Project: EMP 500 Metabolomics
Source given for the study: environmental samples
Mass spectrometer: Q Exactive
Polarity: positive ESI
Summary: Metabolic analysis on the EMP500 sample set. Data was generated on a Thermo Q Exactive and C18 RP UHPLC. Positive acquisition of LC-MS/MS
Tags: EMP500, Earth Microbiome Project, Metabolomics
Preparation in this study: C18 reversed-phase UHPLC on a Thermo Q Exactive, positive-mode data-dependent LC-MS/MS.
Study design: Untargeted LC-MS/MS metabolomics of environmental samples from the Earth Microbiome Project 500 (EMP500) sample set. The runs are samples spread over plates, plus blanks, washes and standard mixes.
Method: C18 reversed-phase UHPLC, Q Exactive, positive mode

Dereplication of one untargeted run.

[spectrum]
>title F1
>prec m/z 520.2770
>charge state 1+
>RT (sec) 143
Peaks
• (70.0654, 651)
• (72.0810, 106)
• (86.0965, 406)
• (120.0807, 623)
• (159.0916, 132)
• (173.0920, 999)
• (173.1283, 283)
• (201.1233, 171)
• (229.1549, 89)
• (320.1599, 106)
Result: Likely formula C25H37N5O7 ([M+H]+, ion C25H38N5O7+). Likely class: Polypeptides. Confidence 0.97.
Annotated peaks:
m/z 70.0654 C4H8N+
m/z 72.0810 C4H10N+
m/z 86.0965 C5H12N+
m/z 120.0807 C8H10N+
m/z 159.0916 C10H11N2+
m/z 173.0920 C7H13N2O3+
m/z 173.1283 C8H17N2O2+
m/z 201.1233 C9H17N2O3+
m/z 229.1549 C11H21N2O3+
m/z 320.1599 C16H22N3O4+

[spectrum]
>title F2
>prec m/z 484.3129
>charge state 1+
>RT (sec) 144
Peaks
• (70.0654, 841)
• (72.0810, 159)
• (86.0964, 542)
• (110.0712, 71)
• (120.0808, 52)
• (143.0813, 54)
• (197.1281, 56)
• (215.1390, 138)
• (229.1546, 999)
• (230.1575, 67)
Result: Ion formula C23H42N5O6+; adduct and structure open. Likely class: Polypeptides. Confidence 1.00.
Annotated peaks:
m/z 70.0654 C4H8N+
m/z 72.0810 C4H10N+
m/z 86.0964 C5H12N+
m/z 110.0712 C5H8N3+
m/z 120.0808 C8H10N+
m/z 143.0813 C6H11N2O2+
m/z 197.1281 C10H17N2O2+
m/z 215.1390 C10H19N2O3+
m/z 229.1546 C11H21N2O3+

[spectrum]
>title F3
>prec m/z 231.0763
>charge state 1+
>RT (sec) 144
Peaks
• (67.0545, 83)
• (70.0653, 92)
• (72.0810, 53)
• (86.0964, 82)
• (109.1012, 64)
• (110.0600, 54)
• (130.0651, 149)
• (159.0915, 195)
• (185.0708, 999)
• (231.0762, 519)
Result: Ion formula C12H11N2O3+; adduct and structure open. Confidence 0.99.
Annotated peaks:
m/z 67.0545 C5H7+ loss of C7H4N2O3
m/z 110.0600 C6H8NO+ loss of C6H3NO2
m/z 130.0651 C9H8N+ loss of C3H3NO3
m/z 159.0915 C10H11N2+ loss of C2O3
m/z 185.0708 C11H9N2O+ loss of CH2O2
m/z 231.0762 C12H11N2O3+ precursor

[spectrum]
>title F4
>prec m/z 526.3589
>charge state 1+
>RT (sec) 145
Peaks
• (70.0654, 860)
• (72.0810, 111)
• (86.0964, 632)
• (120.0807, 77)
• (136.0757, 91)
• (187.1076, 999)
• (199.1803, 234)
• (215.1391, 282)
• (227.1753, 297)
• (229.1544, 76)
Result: Likely formula C26H47N5O6 ([M+H]+, ion C26H48N5O6+). Likely class: Polypeptides. Confidence 0.94.
Annotated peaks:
m/z 70.0654 C4H8N+
m/z 72.0810 C4H10N+
m/z 86.0964 C5H12N+
m/z 120.0807 C8H10N+
m/z 136.0757 C8H10NO+
m/z 187.1076 C8H15N2O3+
m/z 199.1803 C11H23N2O+
m/z 215.1391 C10H19N2O3+
m/z 227.1753 C12H23N2O2+
m/z 229.1544 C11H21N2O3+

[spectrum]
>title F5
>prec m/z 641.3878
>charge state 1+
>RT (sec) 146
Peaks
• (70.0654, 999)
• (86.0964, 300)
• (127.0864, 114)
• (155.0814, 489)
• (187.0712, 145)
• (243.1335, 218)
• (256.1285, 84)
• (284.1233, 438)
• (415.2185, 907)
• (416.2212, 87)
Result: Likely formula C30H52N6O9 ([M+H]+, ion C30H53N6O9+). Confidence 0.93.
Annotated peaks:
m/z 70.0654 C4H8N+
m/z 86.0964 C5H12N+
m/z 127.0864 C6H11N2O+
m/z 155.0814 C7H11N2O2+
m/z 187.0712 C7H11N2O4+
m/z 243.1335 C11H19N2O4+
m/z 256.1285 C11H18N3O4+
m/z 284.1233 C12H18N3O5+
m/z 415.2185 C18H31N4O7+
